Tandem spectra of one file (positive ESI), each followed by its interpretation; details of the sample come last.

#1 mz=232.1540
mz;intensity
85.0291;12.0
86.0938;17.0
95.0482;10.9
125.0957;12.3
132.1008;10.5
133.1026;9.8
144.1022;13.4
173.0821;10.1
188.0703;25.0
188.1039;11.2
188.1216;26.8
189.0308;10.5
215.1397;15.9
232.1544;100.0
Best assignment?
Fragments are those of a acylcarnitine. Mass fits CAR 4:0, C11H21NO4, as [M+H]+. Eluted at 0.9 min.
Peak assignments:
- 85.0291: C4H5O2+
- 95.0482: C6H7O+
- 125.0957: C8H13O+
- 132.1008: C6H14NO2+
- 133.1026: C10H13+
- 144.1022: C7H14NO2+
- 173.0821: C8H13O4+
- 232.1544: C11H22NO4+ precursor

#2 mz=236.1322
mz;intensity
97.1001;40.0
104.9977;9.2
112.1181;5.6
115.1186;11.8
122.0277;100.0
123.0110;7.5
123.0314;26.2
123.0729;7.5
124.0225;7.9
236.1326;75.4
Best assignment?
Likely formula C10H21NO3S ([M+H]+, ion C10H22NO3S+). Likely class: Carboxylic acids and derivatives. (p = 0.96). Eluted at 2.0 min.
Peak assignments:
- 97.1001: C7H13+
- 122.0277: C3H8NO2S+
- 123.0110: C3H7O3S+
- 124.0225: C6H6NS+
- 236.1326: C10H22NO3S+ precursor
Structure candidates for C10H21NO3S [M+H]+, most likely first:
- 0.41 S-(1-hydroxy-3-methylhexan-3-yl)-cysteine, CCCC(C)(CCO)SCC(N)C(=O)O
- 0.59 something else

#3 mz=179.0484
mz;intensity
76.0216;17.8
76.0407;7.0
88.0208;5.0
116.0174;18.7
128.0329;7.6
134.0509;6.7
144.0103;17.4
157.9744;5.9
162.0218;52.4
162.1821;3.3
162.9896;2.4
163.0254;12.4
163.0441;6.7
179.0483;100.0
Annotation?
Level 3: C5H10N2O3S | [M+H]+ | Cys-gly or isomer | O=C(NCC(=O)O)C(N)CS. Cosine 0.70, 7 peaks. Eluted at 2.2 min.
Peak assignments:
- 76.0216: C2H6NS+
- 76.0407: C2H6NO2+
- 88.0208: C3H6NS+
- 116.0174: C4H6NOS+
- 144.0103: C5H6NO2S+
- 162.0218: C5H8NO3S+
- 179.0483: C5H11N2O3S+ precursor

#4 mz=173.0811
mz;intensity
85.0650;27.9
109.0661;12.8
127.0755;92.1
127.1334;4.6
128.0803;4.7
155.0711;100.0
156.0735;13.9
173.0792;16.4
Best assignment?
Likely formula C8H12O4 ([M+H]+, ion C8H13O4+). (p = 0.98). Eluted at 2.5 min.
Peak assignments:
- 85.0650: C5H9O+
- 109.0661: C7H9O+
- 127.0755: C7H11O2+
- 155.0711: C8H11O3+
- 173.0792: C8H13O4+ precursor

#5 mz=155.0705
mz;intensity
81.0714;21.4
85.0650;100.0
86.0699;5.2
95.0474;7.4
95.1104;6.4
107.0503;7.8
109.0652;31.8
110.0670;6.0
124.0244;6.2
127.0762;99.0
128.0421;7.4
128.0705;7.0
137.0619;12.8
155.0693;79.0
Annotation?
Composition C8H11O3+; not identified further. (p = 1.00). Eluted at 2.6 min.
Peak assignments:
- 81.0714: C6H9+
- 85.0650: C5H9O+
- 95.0474: C6H7O+
- 107.0503: C7H7O+
- 109.0652: C7H9O+
- 127.0762: C7H11O2+
- 155.0693: C8H11O3+ precursor

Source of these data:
Source: Homo sapiens
Instrument: maXis
This injection: time: Week 7; material: skin swab, armpit; method: reverse phase C18, positive ESI, Maxis Impact II; clinical group: healthy
Study: Lululemon clothes study
